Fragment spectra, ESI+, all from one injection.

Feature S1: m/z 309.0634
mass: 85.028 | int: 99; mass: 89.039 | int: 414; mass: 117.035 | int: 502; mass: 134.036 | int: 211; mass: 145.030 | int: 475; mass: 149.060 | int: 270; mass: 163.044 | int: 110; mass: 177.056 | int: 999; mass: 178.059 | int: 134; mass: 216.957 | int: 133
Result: Fragments: 177.056 C10H9O3+, 117.035 C8H5O+. Composition C14H13O8+; not identified further. Likely class: Cinnamic acids and derivatives.
Structure candidates, most likely first: Fertaric acid, COc1cc(C=CC(=O)OC(C(=O)O)C(O)C(=O)O)ccc1O as [M+H-H2O]+: 0.09; COc1cc(C=CC(=O)OC(=CC(=O)O)C(=O)O)ccc1O as [M+H]+ (in silico): 0.08; COc1cc(C=CC(=O)C(C(=O)O)C(=O)C(=O)O)ccc1O as [M+H]+ (in silico): 0.03; something else: 0.80

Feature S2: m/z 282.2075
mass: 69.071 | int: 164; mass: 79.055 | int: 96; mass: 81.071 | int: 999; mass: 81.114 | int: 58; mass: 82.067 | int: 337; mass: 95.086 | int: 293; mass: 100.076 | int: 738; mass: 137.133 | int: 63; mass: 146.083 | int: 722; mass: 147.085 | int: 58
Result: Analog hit: N-geranyl-L-glutamic acid | CC(C)=CCCC(C)=CC[NH2+]C(CCC(=O)O)C(=O)O | [M]+ | delta -1.9793 | +CH2 -O. Ion formula C16H28NO3+. Treat the relationship as a lead only.

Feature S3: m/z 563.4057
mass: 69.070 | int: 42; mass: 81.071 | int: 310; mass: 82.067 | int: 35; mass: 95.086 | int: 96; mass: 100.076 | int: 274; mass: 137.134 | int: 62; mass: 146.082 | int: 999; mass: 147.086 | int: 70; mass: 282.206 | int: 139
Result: Peaks explained: 282.206 C16H28NO3+, 146.082 C6H12NO3+, 137.134 C10H17+, 100.076 C5H10NO+, 95.086 C7H11+, 81.071 C6H9+. Composition C32H55N2O6+; not identified further.
Structure candidates for C16H27NO3 [2M+H]+, most likely first: CC(C)=CCCC(C)=CCOC(=O)C1CC(O)CN1C (in silico): 0.07; CC(C)=CCCC(C)=CCN1CC(O)CCC1C(=O)O (in silico): 0.04; CN1CC(O)CC1C(=O)OC1CC2CCC1(C)C2(C)C: 0.04; CC(C)=CCCC(C)=CCN1CCOCC(C(=O)O)C1: 0.03; something else: 0.82

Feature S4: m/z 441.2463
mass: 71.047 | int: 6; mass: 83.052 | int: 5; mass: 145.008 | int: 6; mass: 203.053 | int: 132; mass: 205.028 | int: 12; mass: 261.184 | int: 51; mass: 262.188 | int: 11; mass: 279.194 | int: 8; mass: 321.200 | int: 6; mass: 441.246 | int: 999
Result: Assigned ions: 279.194 C15H28NaO3+, 261.184 C15H26NaO2+, 203.053 C6H12NaO6+. Ion C21H38NaO8+, likely [M+Na]+ of C21H38O8; structure open.

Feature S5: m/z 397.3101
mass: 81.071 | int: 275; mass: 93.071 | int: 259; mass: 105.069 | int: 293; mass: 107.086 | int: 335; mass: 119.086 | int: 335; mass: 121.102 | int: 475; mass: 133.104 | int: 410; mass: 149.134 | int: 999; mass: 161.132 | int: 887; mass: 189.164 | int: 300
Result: Fragment formulas: 149.134 C11H17+, 121.102 C9H13+. Composition C27H41O2+; not identified further. Likely class: Steroids and steroid derivatives.

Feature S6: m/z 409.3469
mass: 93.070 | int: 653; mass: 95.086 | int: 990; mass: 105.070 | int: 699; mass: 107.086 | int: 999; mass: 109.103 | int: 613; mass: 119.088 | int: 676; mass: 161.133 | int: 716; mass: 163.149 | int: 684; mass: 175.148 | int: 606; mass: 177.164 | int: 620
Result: Main product ions: 107.086 C8H11+, 95.086 C7H11+. Composition C29H45O+; not identified further.

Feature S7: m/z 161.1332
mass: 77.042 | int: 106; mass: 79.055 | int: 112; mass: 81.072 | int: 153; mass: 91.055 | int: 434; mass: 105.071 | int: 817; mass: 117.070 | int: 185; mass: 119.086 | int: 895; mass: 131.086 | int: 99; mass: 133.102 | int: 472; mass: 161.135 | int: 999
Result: Assigned ions: 133.102 C10H13+, 119.086 C9H11+, 105.071 C8H9+. Composition C12H17+; not identified further.

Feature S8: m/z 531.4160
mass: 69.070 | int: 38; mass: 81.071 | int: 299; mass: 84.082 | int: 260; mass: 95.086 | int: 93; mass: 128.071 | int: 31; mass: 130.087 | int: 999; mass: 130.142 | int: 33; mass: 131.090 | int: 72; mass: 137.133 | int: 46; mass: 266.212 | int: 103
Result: Assigned ions: 266.212 C16H28NO2+, 130.087 C6H12NO2+, 84.082 C5H10N+, 81.071 C6H9+. Composition C32H55N2O4+; not identified further.
Structure candidates for C16H27NO2 [2M+H]+, most likely first: CC1=CC(C)C(COC(=O)CN2CCCC2)C(C)C1: 0.18; CC(C)=CCCC(C)=CCOC(=O)CN1CCCC1 (in silico): 0.07; something else: 0.75

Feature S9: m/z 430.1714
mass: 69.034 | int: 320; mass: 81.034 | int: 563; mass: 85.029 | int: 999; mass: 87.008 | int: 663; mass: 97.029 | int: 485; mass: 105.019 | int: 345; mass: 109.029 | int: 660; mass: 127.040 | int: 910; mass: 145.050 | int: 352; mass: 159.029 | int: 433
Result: Peaks explained: 127.040 C6H7O3+, 87.008 C3H3O3+, 85.029 C4H5O2+. Level 3: related to the [M+NH4]+ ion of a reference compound, Cc1cc(OC2OC(COC(=O)CC(=O)O)C(O)C(O)C2O)c(C(C)C)cc1O, with -H2 (-2.0157 Da). Formula C19H24O10, [M+NH4]+.

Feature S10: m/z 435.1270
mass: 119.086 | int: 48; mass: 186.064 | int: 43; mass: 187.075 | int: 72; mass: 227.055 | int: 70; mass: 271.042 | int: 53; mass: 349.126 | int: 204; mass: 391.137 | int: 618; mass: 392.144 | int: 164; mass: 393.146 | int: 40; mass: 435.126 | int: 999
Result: Fragments: 391.137 C18H24NaO8+, 349.126 C16H22NaO7+, 187.075 C10H12NaO2+. Ion C19H24NaO10+, likely [M+Na]+ of C19H24O10; structure open.
Structure candidates for C19H24O10 [M+Na]+, most likely first: C=CCc1ccc(OC2OC(COC(=O)CC(=O)O)C(O)C(O)C2O)c(OC)c1: 0.34; something else: 0.66

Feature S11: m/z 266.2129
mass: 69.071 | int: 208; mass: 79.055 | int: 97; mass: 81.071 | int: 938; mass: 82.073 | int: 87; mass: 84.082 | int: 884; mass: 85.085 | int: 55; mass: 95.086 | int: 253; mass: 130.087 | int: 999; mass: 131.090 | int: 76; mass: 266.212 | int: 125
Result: Main product ions: 130.087 C6H12NO2+, 95.086 C7H11+, 84.082 C5H10N+, 81.071 C6H9+, 79.055 C6H7+, 69.071 C5H9+. Ion C16H28NO2+, likely [M+H]+ of C16H27NO2; structure open.
Structure candidates for C16H27NO2 [M+H]+, most likely first: CC(C)=CCCC(C)=CCOC(=O)CN1CCCC1 (in silico): 0.08; CC(C)=CCCC(C)=CCN1CCCCC1C(=O)O (in silico): 0.03; something else: 0.89

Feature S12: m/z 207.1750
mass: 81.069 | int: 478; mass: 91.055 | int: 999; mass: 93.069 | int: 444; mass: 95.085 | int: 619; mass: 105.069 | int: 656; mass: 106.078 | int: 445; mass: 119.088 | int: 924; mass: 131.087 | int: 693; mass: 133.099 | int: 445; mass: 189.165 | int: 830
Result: Main product ions: 189.165 C14H21+, 95.085 C7H11+, 91.055 C7H7+. Composition C14H23O+; not identified further.

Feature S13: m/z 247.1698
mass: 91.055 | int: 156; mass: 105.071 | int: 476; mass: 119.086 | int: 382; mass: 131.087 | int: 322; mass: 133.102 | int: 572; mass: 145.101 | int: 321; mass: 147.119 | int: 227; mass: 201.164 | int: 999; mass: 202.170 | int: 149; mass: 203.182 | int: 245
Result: Peaks explained: 201.164 C15H21+, 145.101 C11H13+, 133.102 C10H13+, 131.087 C10H11+, 119.086 C9H11+, 105.071 C8H9+. Composition C16H23O2+; not identified further.

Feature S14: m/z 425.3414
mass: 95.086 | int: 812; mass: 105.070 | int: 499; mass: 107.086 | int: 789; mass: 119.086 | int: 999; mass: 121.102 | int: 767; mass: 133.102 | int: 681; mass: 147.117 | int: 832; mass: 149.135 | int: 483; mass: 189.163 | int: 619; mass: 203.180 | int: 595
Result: Fragment formulas: 147.117 C11H15+, 119.086 C9H11+, 107.086 C8H11+, 95.086 C7H11+. Composition C29H45O2+; not identified further. Likely class: Prenol lipids.

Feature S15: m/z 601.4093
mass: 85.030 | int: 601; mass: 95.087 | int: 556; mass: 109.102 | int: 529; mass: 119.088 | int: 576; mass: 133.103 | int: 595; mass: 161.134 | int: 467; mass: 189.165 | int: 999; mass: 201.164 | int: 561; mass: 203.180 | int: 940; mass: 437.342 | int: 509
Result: Composition C36H57O7+; not identified further. Likely class: Prenol lipids.
Structure candidates for C36H58O8 [M+H-H2O]+, most likely first: CC1OC(OC2CCC3(C)C(CCC4(C)C3CC=C3C5CC(C)(C)CCC5(C(=O)O)CCC34C)C2(C)CO)C(O)C(O)C1O: 0.09; CC1OC(OC(=O)C23CCC(C)(C)CC2C2=CCC4C5(C)CCC(O)C(C)(CO)C5CCC4(C)C2(C)CC3)C(O)C(O)C1O (in silico): 0.03; something else: 0.88

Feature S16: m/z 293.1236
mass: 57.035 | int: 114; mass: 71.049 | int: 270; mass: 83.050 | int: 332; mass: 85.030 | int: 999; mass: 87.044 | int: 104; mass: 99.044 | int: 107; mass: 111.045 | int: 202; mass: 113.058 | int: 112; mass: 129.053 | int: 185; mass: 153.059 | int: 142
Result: Assigned ions: 111.045 C6H7O2+, 99.044 C5H7O2+, 85.030 C4H5O2+, 83.050 C5H7O+, 71.049 C4H7O+, 57.035 C3H5O+. Composition C12H21O8+; not identified further.

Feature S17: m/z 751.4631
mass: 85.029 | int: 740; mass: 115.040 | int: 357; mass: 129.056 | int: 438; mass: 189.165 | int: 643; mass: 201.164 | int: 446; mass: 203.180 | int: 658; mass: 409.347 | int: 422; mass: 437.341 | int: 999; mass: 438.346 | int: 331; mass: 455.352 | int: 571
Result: Assigned ions: 437.341 C30H45O2+, 203.180 C15H23+, 85.029 C4H5O2+. [M+H]+, C41H66O12, CC1OC(OC2C(OC3CCC4(C)C(CCC5(C)C4CC=C4C6CC(C)(C)CCC6(C(=O)O)CCC45C)C3(C)CO)OCC(O)C2O)C(O)C(O)C1O, alpha-Hederin [level 2] Regioisomers cannot be ruled out by MS2.

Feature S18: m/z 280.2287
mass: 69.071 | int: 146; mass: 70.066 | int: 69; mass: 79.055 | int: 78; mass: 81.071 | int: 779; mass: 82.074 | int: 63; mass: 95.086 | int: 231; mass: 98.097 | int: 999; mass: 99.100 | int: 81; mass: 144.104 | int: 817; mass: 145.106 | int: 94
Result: Fragments: 144.104 C7H14NO2+, 98.097 C6H12N+, 95.086 C7H11+, 81.071 C6H9+, 79.055 C6H7+, 69.071 C5H9+. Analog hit: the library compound | CC(C)=CCCC(C)=CCN1CCCC1C(=O)O | [M+H]+ | delta +28.0313 | +C2H4. Formula C17H29NO2, [M+H]+. The formula is firmer than the structure.

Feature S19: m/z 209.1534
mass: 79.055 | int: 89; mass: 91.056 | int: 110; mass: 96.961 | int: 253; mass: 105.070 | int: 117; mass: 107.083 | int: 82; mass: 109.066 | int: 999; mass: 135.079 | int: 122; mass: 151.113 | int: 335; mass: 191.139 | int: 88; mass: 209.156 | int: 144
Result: Composition C13H21O2+; not identified further.

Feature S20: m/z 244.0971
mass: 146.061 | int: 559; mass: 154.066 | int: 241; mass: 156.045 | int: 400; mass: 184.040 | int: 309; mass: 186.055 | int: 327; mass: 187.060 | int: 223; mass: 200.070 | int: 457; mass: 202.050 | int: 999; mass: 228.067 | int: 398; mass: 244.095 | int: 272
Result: Main product ions: 202.050 C11H8NO3+, 146.061 C9H8NO+. Ion C14H14NO3+, likely [M+H]+ of C14H13NO3; structure open.

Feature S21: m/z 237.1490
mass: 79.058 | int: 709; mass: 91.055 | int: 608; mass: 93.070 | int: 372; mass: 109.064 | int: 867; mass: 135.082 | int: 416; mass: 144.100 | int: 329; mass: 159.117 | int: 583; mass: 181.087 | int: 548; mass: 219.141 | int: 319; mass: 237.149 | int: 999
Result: Main product ions: 159.117 C12H15+, 109.064 C7H9O+, 91.055 C7H7+. Composition C14H21O3+; not identified further.

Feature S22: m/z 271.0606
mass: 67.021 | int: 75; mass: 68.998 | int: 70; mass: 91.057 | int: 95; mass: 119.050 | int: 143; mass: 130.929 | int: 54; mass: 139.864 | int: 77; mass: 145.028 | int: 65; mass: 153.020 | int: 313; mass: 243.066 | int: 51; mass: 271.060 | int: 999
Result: Fragments: 243.066 C14H11O4+, 153.020 C7H5O4+, 119.050 C8H7O+, 68.998 C3HO2+. Composition C15H11O5+; not identified further.

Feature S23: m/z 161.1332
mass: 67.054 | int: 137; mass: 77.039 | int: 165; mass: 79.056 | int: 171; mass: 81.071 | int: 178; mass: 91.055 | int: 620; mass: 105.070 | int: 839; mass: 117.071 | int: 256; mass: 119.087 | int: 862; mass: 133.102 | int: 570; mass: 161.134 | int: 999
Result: Assigned ions: 119.087 C9H11+, 105.070 C8H9+. Composition C12H17+; not identified further.

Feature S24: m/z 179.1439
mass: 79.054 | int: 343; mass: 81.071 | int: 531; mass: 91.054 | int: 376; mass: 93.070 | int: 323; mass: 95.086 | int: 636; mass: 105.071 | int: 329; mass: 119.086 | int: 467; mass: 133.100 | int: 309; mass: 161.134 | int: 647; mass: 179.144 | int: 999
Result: Fragment formulas: 161.134 C12H17+, 95.086 C7H11+, 81.071 C6H9+. Composition C12H19O+; not identified further.

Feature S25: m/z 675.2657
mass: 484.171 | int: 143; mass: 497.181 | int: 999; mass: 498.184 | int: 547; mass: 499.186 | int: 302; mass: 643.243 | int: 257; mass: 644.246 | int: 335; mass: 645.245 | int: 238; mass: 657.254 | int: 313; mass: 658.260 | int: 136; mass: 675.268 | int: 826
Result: Not annotated.

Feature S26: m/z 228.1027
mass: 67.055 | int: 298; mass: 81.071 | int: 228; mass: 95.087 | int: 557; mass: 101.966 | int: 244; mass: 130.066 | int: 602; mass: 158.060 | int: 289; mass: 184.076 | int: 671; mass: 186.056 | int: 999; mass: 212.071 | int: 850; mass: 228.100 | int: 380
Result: Fragments: 212.071 C13H10NO2+, 186.056 C11H8NO2+, 184.076 C12H10NO+. Level 4: C14H14NO2+.

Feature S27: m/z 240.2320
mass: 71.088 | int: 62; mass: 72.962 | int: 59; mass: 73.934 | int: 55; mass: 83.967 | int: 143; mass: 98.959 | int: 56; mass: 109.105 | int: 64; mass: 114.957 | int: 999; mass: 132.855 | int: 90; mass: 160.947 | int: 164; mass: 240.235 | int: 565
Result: Unassigned.

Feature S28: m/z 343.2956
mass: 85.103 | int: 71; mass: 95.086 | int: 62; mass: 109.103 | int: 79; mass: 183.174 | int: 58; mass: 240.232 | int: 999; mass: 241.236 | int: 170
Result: Fragments: 240.232 C15H30NO+, 95.086 C7H11+, 85.103 C6H13+. Composition C19H39N2O3+; not identified further.

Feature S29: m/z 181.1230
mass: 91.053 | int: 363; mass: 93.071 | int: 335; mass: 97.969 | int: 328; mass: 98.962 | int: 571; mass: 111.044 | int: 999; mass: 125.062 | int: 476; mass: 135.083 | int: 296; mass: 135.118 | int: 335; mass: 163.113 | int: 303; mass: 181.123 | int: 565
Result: Assigned ions: 125.062 C7H9O2+, 111.044 C6H7O2+, 93.071 C7H9+. Ion C11H17O2+, likely [M+H]+ of C11H16O2; structure open.

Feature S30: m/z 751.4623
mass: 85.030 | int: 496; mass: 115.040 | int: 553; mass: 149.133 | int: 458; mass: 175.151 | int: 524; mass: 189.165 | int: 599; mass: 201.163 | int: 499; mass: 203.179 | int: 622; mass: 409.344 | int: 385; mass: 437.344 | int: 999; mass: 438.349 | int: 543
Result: C41H66O12, [M+H]+: alpha-Hederin or an isomer (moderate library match). CC1OC(OC2C(OC3CCC4(C)C(CCC5(C)C4CC=C4C6CC(C)(C)CCC6(C(=O)O)CCC45C)C3(C)CO)OCC(O)C2O)C(O)C(O)C1O.
